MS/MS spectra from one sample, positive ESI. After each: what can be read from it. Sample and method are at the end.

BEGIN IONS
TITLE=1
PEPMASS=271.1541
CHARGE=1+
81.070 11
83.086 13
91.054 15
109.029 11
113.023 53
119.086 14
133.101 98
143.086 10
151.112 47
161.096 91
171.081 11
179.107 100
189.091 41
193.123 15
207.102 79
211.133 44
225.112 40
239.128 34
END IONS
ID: The ion is C14H23O5+. (p = 1.00). Eluted at 1135 s.
Peak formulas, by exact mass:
239.128: C13H19O4+ loss of CH4O
225.112: C12H17O4+ loss of C2H6O
211.133: C12H19O3+ loss of C2H4O2
207.102: C12H15O3+ loss of C2H8O2
193.123: C12H17O2+ loss of C2H6O3
189.091: C12H13O2+ loss of C2H10O3
179.107: C11H15O2+ loss of C3H8O3
171.081: C12H11O+
161.096: C11H13O+
151.112: C10H15O+
143.086: C11H11+
133.101: C10H13+
119.086: C9H11+
113.023: C5H5O3+
109.029: C6H5O2+
91.054: C7H7+
83.086: C6H11+
81.070: C6H9+

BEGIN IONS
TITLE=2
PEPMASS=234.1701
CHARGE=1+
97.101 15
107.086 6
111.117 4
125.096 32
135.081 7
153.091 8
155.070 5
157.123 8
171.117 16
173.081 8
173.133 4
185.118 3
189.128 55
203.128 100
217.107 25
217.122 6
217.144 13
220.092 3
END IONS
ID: Likely formula C11H20O4 ([M+NH4]+, ion C11H24NO4+). (p = 0.94). Eluted at 1138 s.
Candidates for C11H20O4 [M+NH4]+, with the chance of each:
Dimethyl azelate, COC(=O)CCCCCCCC(=O)OC, p=0.06
dimethyl 2-hexylpropanedioate, CCCCCCC(C(=O)OC)C(=O)OC, p=0.05
dimethyl 2-(4-methylpentyl)propanedioate, COC(=O)C(CCCC(C)C)C(=O)OC, p=0.04
10-Methoxy-10-oxodecanoic acid, COC(=O)CCCCCCCCC(=O)O, p=0.03
other, p=0.82
Peak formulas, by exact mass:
217.144: C11H21O4+ loss of NH3
203.128: C10H19O4+ loss of CH5N
157.123: C9H17O2+ loss of C2H7NO2
153.091: C9H13O2+ loss of C2H11NO2
135.081: C9H11O+ loss of C2H13NO3
125.096: C8H13O+
111.117: C8H15+
107.086: C8H11+
97.101: C7H13+

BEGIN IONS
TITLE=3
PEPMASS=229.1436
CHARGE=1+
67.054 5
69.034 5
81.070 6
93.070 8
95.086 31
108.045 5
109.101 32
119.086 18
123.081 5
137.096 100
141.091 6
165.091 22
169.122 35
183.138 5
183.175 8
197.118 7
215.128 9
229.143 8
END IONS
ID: Likely formula C12H20O4 ([M+H]+, ion C12H21O4+). (p = 0.93). Eluted at 1140 s.
Peak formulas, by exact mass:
229.143: C12H21O4+ (precursor)
215.128: C11H19O4+ loss of CH2
197.118: C11H17O3+ loss of CH4O
183.138: C11H19O2+ loss of CH2O2
169.122: C10H17O2+ loss of C2H4O2
165.091: C10H13O2+ loss of C2H8O2
141.091: C8H13O2+ loss of C4H8O2
137.096: C9H13O+ loss of C3H8O3
123.081: C8H11O+
119.086: C9H11+
109.101: C8H13+
95.086: C7H11+
93.070: C7H9+
81.070: C6H9+
69.034: C4H5O+
67.054: C5H7+

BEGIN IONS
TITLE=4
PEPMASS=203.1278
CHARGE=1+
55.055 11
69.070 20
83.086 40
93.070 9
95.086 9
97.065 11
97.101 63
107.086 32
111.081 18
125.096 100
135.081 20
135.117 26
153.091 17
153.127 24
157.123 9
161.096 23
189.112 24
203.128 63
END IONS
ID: The ion is C10H19O4+. (p = 1.00) Possibly an in-source product of scan 2. Eluted at 1141 s.
Peak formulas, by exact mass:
203.128: C10H19O4+ (precursor)
189.112: C9H17O4+ loss of CH2
157.123: C9H17O2+ loss of CH2O2
153.091: C9H13O2+ loss of CH6O2
135.081: C9H11O+ loss of CH8O3
125.096: C8H13O+ loss of C2H6O3
111.081: C7H11O+ loss of C3H8O3
107.086: C8H11+ loss of C2H8O4
97.101: C7H13+
97.065: C6H9O+
95.086: C7H11+
93.070: C7H9+
83.086: C6H11+
69.070: C5H9+
55.055: C4H7+

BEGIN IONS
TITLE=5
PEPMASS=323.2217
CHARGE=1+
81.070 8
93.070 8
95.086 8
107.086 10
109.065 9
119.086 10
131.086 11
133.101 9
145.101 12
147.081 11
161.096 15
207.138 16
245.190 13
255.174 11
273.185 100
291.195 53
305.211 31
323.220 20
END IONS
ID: The ion is C19H31O4+. (p = 1.00). Eluted at 1142 s.
Peak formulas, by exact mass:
323.220: C19H31O4+ (precursor)
305.211: C19H29O3+ loss of H2O
291.195: C18H27O3+ loss of CH4O
273.185: C18H25O2+ loss of CH6O2
255.174: C18H23O+ loss of CH8O3
245.190: C17H25O+ loss of C2H6O3
207.138: C13H19O2+
161.096: C11H13O+
147.081: C10H11O+
145.101: C11H13+
133.101: C10H13+
131.086: C10H11+
119.086: C9H11+
109.065: C7H9O+
107.086: C8H11+
95.086: C7H11+
93.070: C7H9+
81.070: C6H9+

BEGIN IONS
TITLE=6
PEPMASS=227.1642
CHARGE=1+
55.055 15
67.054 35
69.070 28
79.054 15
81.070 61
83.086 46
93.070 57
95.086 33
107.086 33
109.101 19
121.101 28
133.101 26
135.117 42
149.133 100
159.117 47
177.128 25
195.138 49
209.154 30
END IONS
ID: Likely formula C13H22O3 ([M+H]+, ion C13H23O3+). (p = 0.75). Eluted at 1143 s.
Peak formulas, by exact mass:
209.154: C13H21O2+ loss of H2O
195.138: C12H19O2+ loss of CH4O
177.128: C12H17O+ loss of CH6O2
159.117: C12H15+ loss of CH8O3
149.133: C11H17+ loss of C2H6O3
135.117: C10H15+ loss of C3H8O3
133.101: C10H13+ loss of C3H10O3
109.101: C8H13+
107.086: C8H11+
95.086: C7H11+
93.070: C7H9+
83.086: C6H11+
81.070: C6H9+
79.054: C6H7+
69.070: C5H9+
67.054: C5H7+
55.055: C4H7+

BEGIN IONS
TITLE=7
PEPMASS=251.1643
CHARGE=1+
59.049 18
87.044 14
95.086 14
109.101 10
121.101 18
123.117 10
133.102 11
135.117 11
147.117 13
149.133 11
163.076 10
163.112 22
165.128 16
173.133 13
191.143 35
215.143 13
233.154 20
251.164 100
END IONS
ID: Likely formula C15H22O3 ([M+H]+, ion C15H23O3+). (p = 0.84). Eluted at 1143 s.
Peak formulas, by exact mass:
251.164: C15H23O3+ (precursor)
233.154: C15H21O2+ loss of H2O
215.143: C15H19O+ loss of 2 H2O
191.143: C13H19O+ loss of C2H4O2
173.133: C13H17+ loss of C2H6O3
165.128: C11H17O+ loss of C4H6O2
163.112: C11H15O+ loss of C4H8O2
163.076: C10H11O2+ loss of C5H12O
149.133: C11H17+
147.117: C11H15+
135.117: C10H15+
133.102: C10H13+
123.117: C9H15+
109.101: C8H13+
95.086: C7H11+
87.044: C4H7O2+
59.049: C3H7O+

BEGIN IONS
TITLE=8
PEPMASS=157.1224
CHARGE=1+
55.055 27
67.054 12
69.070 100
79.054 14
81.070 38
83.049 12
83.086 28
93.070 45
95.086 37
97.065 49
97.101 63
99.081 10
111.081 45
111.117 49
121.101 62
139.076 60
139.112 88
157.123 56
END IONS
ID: Likely formula C9H16O2 ([M+H]+, ion C9H17O2+). (p = 0.93). Eluted at 1145 s.
Candidates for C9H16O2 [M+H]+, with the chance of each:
Delta-nonalactone, CCCCC1CCCC(=O)O1, p=0.10
Allyl hexanoate, C=CCOC(=O)CCCCC, p=0.08
Hept-trans-2-en-1-yl acetate, CCCCC=CCOC(C)=O, p=0.06
8-ethyloxocan-2-one, CCC1CCCCCC(=O)O1, p=0.06
-Nonanolactone, CCCCCC1CCC(=O)O1, p=0.05
other, p=0.65
Peak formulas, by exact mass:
157.123: C9H17O2+ (precursor)
139.112: C9H15O+ loss of H2O
111.117: C8H15+ loss of CH2O2
111.081: C7H11O+ loss of C2H6O
99.081: C6H11O+ loss of C3H6O
97.101: C7H13+ loss of C2H4O2
97.065: C6H9O+ loss of C3H8O
95.086: C7H11+ loss of C2H6O2
93.070: C7H9+ loss of C2H8O2
83.086: C6H11+ loss of C3H6O2
83.049: C5H7O+ loss of C4H10O
81.070: C6H9+ loss of C3H8O2
79.054: C6H7+ loss of C3H10O2
69.070: C5H9+ loss of C4H8O2
67.054: C5H7+ loss of C4H10O2
55.055: C4H7+

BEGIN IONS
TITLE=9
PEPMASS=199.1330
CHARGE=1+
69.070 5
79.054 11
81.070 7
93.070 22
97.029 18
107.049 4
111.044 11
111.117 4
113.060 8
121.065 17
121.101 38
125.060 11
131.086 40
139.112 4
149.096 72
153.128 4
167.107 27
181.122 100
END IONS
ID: The ion is C11H19O3+. (p = 1.00). Eluted at 1146 s.
Peak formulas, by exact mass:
181.122: C11H17O2+ loss of H2O
167.107: C10H15O2+ loss of CH4O
149.096: C10H13O+ loss of CH6O2
131.086: C10H11+ loss of CH8O3
125.060: C7H9O2+ loss of C4H10O
121.065: C8H9O+ loss of C3H10O2
113.060: C6H9O2+ loss of C5H10O
111.117: C8H15+ loss of C3H4O3
111.044: C6H7O2+ loss of C5H12O
97.029: C5H5O2+
93.070: C7H9+
81.070: C6H9+
79.054: C6H7+
69.070: C5H9+

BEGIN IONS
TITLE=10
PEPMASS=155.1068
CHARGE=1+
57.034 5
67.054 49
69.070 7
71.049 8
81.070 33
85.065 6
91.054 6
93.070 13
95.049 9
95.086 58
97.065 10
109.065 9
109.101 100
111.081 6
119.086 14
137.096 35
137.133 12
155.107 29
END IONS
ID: The ion is C9H15O2+. (p = 1.00). Eluted at 1147 s.
Peak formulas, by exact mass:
155.107: C9H15O2+ (precursor)
137.096: C9H13O+ loss of H2O
119.086: C9H11+ loss of 2 H2O
111.081: C7H11O+ loss of C2H4O
109.101: C8H13+ loss of CH2O2
109.065: C7H9O+ loss of C2H6O
97.065: C6H9O+ loss of C3H6O
95.086: C7H11+ loss of C2H4O2
95.049: C6H7O+ loss of C3H8O
93.070: C7H9+ loss of C2H6O2
91.054: C7H7+ loss of C2H8O2
85.065: C5H9O+ loss of C4H6O
81.070: C6H9+ loss of C3H6O2
71.049: C4H7O+ loss of C5H8O
69.070: C5H9+ loss of C4H6O2
67.054: C5H7+ loss of C4H8O2
57.034: C3H5O+ loss of C6H10O

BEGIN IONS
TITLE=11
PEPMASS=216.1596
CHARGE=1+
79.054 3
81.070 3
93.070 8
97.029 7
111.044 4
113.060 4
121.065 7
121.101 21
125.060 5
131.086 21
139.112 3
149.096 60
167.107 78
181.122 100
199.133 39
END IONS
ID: Likely formula C11H18O3 ([M+NH4]+, ion C11H22NO3+). (p = 0.99). Eluted at 1147 s.
Peak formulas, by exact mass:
199.133: C11H19O3+ loss of NH3
181.122: C11H17O2+ loss of H2O + NH3
167.107: C10H15O2+ loss of CH7NO
149.096: C10H13O+ loss of CH9NO2
131.086: C10H11+ loss of CH11NO3
121.065: C8H9O+ loss of C3H13NO2
113.060: C6H9O2+
97.029: C5H5O2+
93.070: C7H9+

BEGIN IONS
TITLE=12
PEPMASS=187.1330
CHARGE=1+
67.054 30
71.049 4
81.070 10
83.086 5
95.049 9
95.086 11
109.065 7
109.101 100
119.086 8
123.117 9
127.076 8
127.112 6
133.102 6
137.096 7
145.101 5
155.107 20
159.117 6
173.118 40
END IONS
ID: The ion is C10H19O3+. (p = 1.00). Eluted at 1148 s.
Peak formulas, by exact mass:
173.118: C9H17O3+ loss of CH2
155.107: C9H15O2+ loss of CH4O
137.096: C9H13O+ loss of CH6O2
133.102: C10H13+ loss of 3 H2O
127.112: C8H15O+ loss of C2H4O2
127.076: C7H11O2+ loss of C3H8O
123.117: C9H15+ loss of CH2O2 + H2O
119.086: C9H11+ loss of CH8O3
109.101: C8H13+ loss of C2H6O3
109.065: C7H9O+ loss of C3H10O2
95.086: C7H11+ loss of C3H8O3
95.049: C6H7O+ loss of C4H12O2
83.086: C6H11+
81.070: C6H9+
71.049: C4H7O+
67.054: C5H7+

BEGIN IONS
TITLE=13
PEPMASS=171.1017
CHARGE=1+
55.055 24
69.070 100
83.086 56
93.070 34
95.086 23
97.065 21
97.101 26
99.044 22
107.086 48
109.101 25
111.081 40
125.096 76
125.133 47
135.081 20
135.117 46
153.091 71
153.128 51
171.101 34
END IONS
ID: Likely formula C9H14O3 ([M+H]+, ion C9H15O3+). (p = 0.95). Eluted at 1148 s.
Candidates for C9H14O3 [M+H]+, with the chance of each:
4-hydroxybut-2-enyl 2-methylbut-2-enoate, CC=C(C)C(=O)OCC=CCO, p=0.09
[(Z)-hex-2-enyl] 2-oxopropanoate, CCCC=CCOC(=O)C(C)=O, p=0.04
other, p=0.87
Peak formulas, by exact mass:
171.101: C9H15O3+ (precursor)
153.091: C9H13O2+ loss of H2O
135.081: C9H11O+ loss of 2 H2O
125.096: C8H13O+ loss of CH2O2
111.081: C7H11O+ loss of C2H4O2
109.101: C8H13+ loss of CH2O3
107.086: C8H11+ loss of CH2O2 + H2O
99.044: C5H7O2+ loss of C4H8O
97.101: C7H13+ loss of C2H2O3
97.065: C6H9O+ loss of C3H6O2
95.086: C7H11+ loss of C2H4O3
93.070: C7H9+ loss of C2H6O3
83.086: C6H11+ loss of C3H4O3
69.070: C5H9+
55.055: C4H7+

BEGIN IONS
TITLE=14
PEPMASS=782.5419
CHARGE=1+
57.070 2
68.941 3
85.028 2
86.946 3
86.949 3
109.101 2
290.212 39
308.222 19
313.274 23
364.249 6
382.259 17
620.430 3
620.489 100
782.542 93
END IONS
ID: Unknown. Eluted at 1149 s.

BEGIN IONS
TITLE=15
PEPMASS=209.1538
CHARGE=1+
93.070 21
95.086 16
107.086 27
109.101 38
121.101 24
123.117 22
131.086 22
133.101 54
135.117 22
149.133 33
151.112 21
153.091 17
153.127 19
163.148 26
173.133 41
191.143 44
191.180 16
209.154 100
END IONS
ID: The ion is C13H21O2+. (p = 1.00). Eluted at 1151 s.
Peak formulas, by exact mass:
209.154: C13H21O2+ (precursor)
191.143: C13H19O+ loss of H2O
173.133: C13H17+ loss of 2 H2O
163.148: C12H19+ loss of CH2O2
153.127: C10H17O+ loss of C3H4O
153.091: C9H13O2+ loss of C4H8
151.112: C10H15O+ loss of C3H6O
149.133: C11H17+ loss of C2H4O2
135.117: C10H15+ loss of C3H6O2
133.101: C10H13+ loss of C3H8O2
131.086: C10H11+ loss of C3H10O2
123.117: C9H15+ loss of C4H6O2
109.101: C8H13+
107.086: C8H11+
95.086: C7H11+
93.070: C7H9+

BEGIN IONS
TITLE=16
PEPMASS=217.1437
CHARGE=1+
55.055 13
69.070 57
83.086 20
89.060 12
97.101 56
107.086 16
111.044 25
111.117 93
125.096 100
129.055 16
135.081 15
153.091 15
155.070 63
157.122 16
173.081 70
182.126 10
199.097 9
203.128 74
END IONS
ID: Likely formula C11H20O4 ([M+H]+, ion C11H21O4+). (p = 0.95). Eluted at 1152 s.
Peak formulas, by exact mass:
203.128: C10H19O4+ loss of CH2
173.081: C8H13O4+ loss of C3H8
157.122: C9H17O2+ loss of C2H4O2
155.070: C8H11O3+ loss of C3H10O
153.091: C9H13O2+ loss of C2H8O2
135.081: C9H11O+ loss of C2H10O3
129.055: C6H9O3+ loss of C5H12O
125.096: C8H13O+ loss of C3H8O3
111.117: C8H15+
111.044: C6H7O2+
107.086: C8H11+
97.101: C7H13+
89.060: C4H9O2+
83.086: C6H11+
69.070: C5H9+
55.055: C4H7+

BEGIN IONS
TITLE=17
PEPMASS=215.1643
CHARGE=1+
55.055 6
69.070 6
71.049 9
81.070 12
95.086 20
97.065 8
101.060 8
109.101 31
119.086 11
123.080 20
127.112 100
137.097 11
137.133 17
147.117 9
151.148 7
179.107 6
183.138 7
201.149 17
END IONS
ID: Likely formula C12H22O3 ([M+H]+, ion C12H23O3+). (p = 0.94). Eluted at 1154 s.
Peak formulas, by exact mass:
201.149: C11H21O3+ loss of CH2
183.138: C11H19O2+ loss of CH4O
151.148: C11H19+ loss of CH2O2 + H2O
147.117: C11H15+ loss of CH8O3
137.133: C10H17+ loss of C2H6O3
137.097: C9H13O+ loss of C3H10O2
127.112: C8H15O+ loss of C4H8O2
119.086: C9H11+ loss of C3H12O3
109.101: C8H13+
101.060: C5H9O2+
97.065: C6H9O+
95.086: C7H11+
81.070: C6H9+
71.049: C4H7O+
69.070: C5H9+
55.055: C4H7+

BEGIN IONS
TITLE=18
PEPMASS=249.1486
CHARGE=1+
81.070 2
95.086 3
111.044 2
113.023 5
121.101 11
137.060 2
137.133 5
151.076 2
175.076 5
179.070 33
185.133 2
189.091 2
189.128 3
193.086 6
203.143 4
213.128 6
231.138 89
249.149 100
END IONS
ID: Likely formula C15H20O3 ([M+H]+, ion C15H21O3+). (p = 0.77). Eluted at 1154 s.
Peak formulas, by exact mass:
249.149: C15H21O3+ (precursor)
231.138: C15H19O2+ loss of H2O
213.128: C15H17O+ loss of 2 H2O
193.086: C11H13O3+ loss of C4H8
179.070: C10H11O3+ loss of C5H10
175.076: C11H11O2+ loss of C4H10O
137.133: C10H17+
113.023: C5H5O3+

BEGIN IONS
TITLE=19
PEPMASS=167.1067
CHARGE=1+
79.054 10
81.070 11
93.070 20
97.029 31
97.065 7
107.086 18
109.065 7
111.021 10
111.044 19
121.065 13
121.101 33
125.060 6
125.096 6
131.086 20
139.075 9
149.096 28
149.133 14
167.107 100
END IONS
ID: The ion is C10H15O2+. (p = 0.99). Eluted at 1155 s.
Peak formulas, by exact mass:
167.107: C10H15O2+ (precursor)
149.096: C10H13O+ loss of H2O
139.075: C8H11O2+ loss of C2H4
131.086: C10H11+ loss of 2 H2O
125.096: C8H13O+ loss of C2H2O
125.060: C7H9O2+ loss of C3H6
121.065: C8H9O+ loss of C2H6O
111.044: C6H7O2+ loss of C4H8
109.065: C7H9O+ loss of C3H6O
107.086: C8H11+ loss of C2H4O2
97.065: C6H9O+ loss of C4H6O
97.029: C5H5O2+ loss of C5H10
93.070: C7H9+ loss of C3H6O2
81.070: C6H9+ loss of C4H6O2
79.054: C6H7+ loss of C4H8O2

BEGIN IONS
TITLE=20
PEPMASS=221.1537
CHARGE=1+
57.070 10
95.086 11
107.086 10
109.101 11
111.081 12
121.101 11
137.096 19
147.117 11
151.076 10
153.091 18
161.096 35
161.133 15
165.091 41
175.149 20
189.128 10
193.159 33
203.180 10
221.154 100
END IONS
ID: The ion is C14H21O2+. (p = 1.00). Eluted at 1160 s.
Peak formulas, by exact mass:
221.154: C14H21O2+ (precursor)
193.159: C13H21O+ loss of CO
189.128: C13H17O+ loss of CH4O
175.149: C13H19+ loss of CH2O2
165.091: C10H13O2+ loss of C4H8
161.133: C12H17+ loss of C2H4O2
161.096: C11H13O+ loss of C3H8O
153.091: C9H13O2+ loss of C5H8
151.076: C9H11O2+ loss of C5H10
147.117: C11H15+ loss of C3H6O2
137.096: C9H13O+ loss of C5H8O
111.081: C7H11O+
109.101: C8H13+
107.086: C8H11+
95.086: C7H11+
57.070: C4H9+

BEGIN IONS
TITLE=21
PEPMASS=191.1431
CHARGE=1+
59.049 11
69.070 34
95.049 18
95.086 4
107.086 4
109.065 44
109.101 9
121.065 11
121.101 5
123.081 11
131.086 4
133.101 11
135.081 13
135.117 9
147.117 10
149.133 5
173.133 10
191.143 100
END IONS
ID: The ion is C13H19O+. (p = 1.00). Eluted at 1160 s.
Peak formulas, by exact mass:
191.143: C13H19O+ (precursor)
173.133: C13H17+ loss of H2O
149.133: C11H17+ loss of C2H2O
147.117: C11H15+ loss of C2H4O
135.117: C10H15+ loss of C3H4O
135.081: C9H11O+ loss of C4H8
133.101: C10H13+ loss of C3H6O
131.086: C10H11+ loss of C3H8O
123.081: C8H11O+ loss of C5H8
121.065: C8H9O+ loss of C5H10
109.101: C8H13+ loss of C5H6O
109.065: C7H9O+ loss of C6H10
107.086: C8H11+ loss of C5H8O
95.086: C7H11+ loss of C6H8O
95.049: C6H7O+ loss of C7H12
69.070: C5H9+
59.049: C3H7O+

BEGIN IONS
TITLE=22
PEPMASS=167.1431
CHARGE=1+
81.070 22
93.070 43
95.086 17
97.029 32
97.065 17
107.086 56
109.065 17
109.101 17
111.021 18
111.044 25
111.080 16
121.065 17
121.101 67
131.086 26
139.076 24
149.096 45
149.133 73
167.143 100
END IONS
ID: The ion is C11H19O+. (p = 1.00). Eluted at 1161 s.
Peak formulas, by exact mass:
167.143: C11H19O+ (precursor)
149.133: C11H17+ loss of H2O
111.080: C7H11O+ loss of C4H8
109.101: C8H13+ loss of C3H6O
109.065: C7H9O+ loss of C4H10
107.086: C8H11+ loss of C3H8O
97.065: C6H9O+ loss of C5H10
95.086: C7H11+ loss of C4H8O
93.070: C7H9+ loss of C4H10O
81.070: C6H9+ loss of C5H10O

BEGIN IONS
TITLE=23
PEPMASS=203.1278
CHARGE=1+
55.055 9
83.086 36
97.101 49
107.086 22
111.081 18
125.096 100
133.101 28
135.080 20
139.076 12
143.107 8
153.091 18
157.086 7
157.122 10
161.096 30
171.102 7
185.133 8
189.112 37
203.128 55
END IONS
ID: The ion is C10H19O4+. (p = 1.00). Eluted at 1163 s.
Peak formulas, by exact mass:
203.128: C10H19O4+ (precursor)
189.112: C9H17O4+ loss of CH2
171.102: C9H15O3+ loss of CH4O
157.122: C9H17O2+ loss of CH2O2
157.086: C8H13O3+ loss of C2H6O
153.091: C9H13O2+ loss of CH6O2
143.107: C8H15O2+ loss of C2H4O2
139.076: C8H11O2+ loss of C2H8O2
135.080: C9H11O+ loss of CH8O3
125.096: C8H13O+ loss of C2H6O3
111.081: C7H11O+ loss of C3H8O3
107.086: C8H11+ loss of C2H8O4
97.101: C7H13+
83.086: C6H11+
55.055: C4H7+

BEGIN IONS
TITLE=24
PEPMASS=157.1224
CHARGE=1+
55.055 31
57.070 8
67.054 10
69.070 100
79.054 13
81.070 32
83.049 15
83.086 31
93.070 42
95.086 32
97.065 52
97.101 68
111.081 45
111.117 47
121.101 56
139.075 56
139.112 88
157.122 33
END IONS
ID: Likely formula C9H16O2 ([M+H]+, ion C9H17O2+). (p = 0.94). Eluted at 1166 s.
Candidates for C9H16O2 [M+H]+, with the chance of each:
Hept-trans-2-en-1-yl acetate, CCCCC=CCOC(C)=O, p=0.03
hex-2-en-1-yl propanoate, CCCC=CCOC(=O)CC, p=0.03
Delta-nonalactone, CCCCC1CCCC(=O)O1, p=0.03
Allyl hexanoate, C=CCOC(=O)CCCCC, p=0.03
other, p=0.88
Peak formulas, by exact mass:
157.122: C9H17O2+ (precursor)
139.112: C9H15O+ loss of H2O
111.117: C8H15+ loss of CH2O2
111.081: C7H11O+ loss of C2H6O
97.101: C7H13+ loss of C2H4O2
97.065: C6H9O+ loss of C3H8O
95.086: C7H11+ loss of C2H6O2
93.070: C7H9+ loss of C2H8O2
83.086: C6H11+ loss of C3H6O2
83.049: C5H7O+ loss of C4H10O
81.070: C6H9+ loss of C3H8O2
79.054: C6H7+ loss of C3H10O2
69.070: C5H9+ loss of C4H8O2
67.054: C5H7+ loss of C4H10O2
57.070: C4H9+
55.055: C4H7+

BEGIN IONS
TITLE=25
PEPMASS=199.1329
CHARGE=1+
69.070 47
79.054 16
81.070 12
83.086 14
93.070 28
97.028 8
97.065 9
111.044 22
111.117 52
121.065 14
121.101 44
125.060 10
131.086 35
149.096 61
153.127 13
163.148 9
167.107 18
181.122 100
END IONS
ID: The ion is C11H19O3+. (p = 1.00). Eluted at 1167 s.
Peak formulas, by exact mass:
181.122: C11H17O2+ loss of H2O
167.107: C10H15O2+ loss of CH4O
153.127: C10H17O+ loss of CH2O2
149.096: C10H13O+ loss of CH6O2
131.086: C10H11+ loss of CH8O3
125.060: C7H9O2+ loss of C4H10O
121.065: C8H9O+ loss of C3H10O2
111.117: C8H15+ loss of C3H4O3
111.044: C6H7O2+ loss of C5H12O
97.065: C6H9O+
97.028: C5H5O2+
93.070: C7H9+
83.086: C6H11+
81.070: C6H9+
79.054: C6H7+
69.070: C5H9+

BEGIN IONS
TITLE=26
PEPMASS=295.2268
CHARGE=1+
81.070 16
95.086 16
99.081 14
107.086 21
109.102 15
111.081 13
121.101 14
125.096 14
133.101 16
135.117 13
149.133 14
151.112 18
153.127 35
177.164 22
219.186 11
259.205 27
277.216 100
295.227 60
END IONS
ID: The ion is C18H31O3+. (p = 1.00). Eluted at 1167 s.
Peak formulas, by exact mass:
295.227: C18H31O3+ (precursor)
277.216: C18H29O2+ loss of H2O
259.205: C18H27O+ loss of 2 H2O
177.164: C13H21+
153.127: C10H17O+
151.112: C10H15O+
149.133: C11H17+
135.117: C10H15+
133.101: C10H13+
125.096: C8H13O+
111.081: C7H11O+
109.102: C8H13+
107.086: C8H11+
99.081: C6H11O+
95.086: C7H11+
81.070: C6H9+

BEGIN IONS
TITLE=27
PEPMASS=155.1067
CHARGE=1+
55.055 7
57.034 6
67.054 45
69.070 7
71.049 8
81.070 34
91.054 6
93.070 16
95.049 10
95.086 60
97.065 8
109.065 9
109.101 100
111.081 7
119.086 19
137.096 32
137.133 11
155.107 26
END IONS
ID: The ion is C9H15O2+. (p = 1.00). Eluted at 1169 s.
Peak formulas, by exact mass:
155.107: C9H15O2+ (precursor)
137.096: C9H13O+ loss of H2O
119.086: C9H11+ loss of 2 H2O
111.081: C7H11O+ loss of C2H4O
109.101: C8H13+ loss of CH2O2
109.065: C7H9O+ loss of C2H6O
97.065: C6H9O+ loss of C3H6O
95.086: C7H11+ loss of C2H4O2
95.049: C6H7O+ loss of C3H8O
93.070: C7H9+ loss of C2H6O2
91.054: C7H7+ loss of C2H8O2
81.070: C6H9+ loss of C3H6O2
71.049: C4H7O+ loss of C5H8O
69.070: C5H9+ loss of C4H6O2
67.054: C5H7+ loss of C4H8O2
57.034: C3H5O+ loss of C6H10O
55.055: C4H7+

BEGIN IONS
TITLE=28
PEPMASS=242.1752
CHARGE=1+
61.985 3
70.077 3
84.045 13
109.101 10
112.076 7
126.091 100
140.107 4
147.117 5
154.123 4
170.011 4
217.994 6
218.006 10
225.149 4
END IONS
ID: The ion is C13H24NO3+. (p = 0.99). Eluted at 1171 s.
Peak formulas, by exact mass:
225.149: C13H21O3+ loss of NH3
147.117: C11H15+ loss of C2H9NO3
140.107: C8H14NO+
126.091: C7H12NO+
112.076: C6H10NO+
109.101: C8H13+
84.045: C4H6NO+

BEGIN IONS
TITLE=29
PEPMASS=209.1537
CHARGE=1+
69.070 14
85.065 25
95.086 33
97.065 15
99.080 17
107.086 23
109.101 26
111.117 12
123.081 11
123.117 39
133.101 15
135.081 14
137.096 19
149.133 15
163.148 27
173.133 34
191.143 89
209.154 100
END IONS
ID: The ion is C13H21O2+. (p = 1.00). Eluted at 1172 s.
Peak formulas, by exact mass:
209.154: C13H21O2+ (precursor)
191.143: C13H19O+ loss of H2O
173.133: C13H17+ loss of 2 H2O
163.148: C12H19+ loss of CH2O2
149.133: C11H17+ loss of C2H4O2
137.096: C9H13O+ loss of C4H8O
135.081: C9H11O+ loss of C4H10O
133.101: C10H13+ loss of C3H8O2
123.117: C9H15+ loss of C4H6O2
123.081: C8H11O+ loss of C5H10O
111.117: C8H15+ loss of C5H6O2
109.101: C8H13+
107.086: C8H11+
99.080: C6H11O+
97.065: C6H9O+
95.086: C7H11+
85.065: C5H9O+
69.070: C5H9+

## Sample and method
Listed for the study as a whole: Synechococcus, environmental samples
Mass spectrometer: Q Exactive HF
Preparation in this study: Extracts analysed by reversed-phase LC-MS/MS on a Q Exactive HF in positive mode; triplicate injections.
Material: algae extract
Method: positive mode LC-MS/MS, Q Exactive HF
Title: DOM Interlab-LCMS 2021 - Lab24
Tags: InterLab Study, DOM
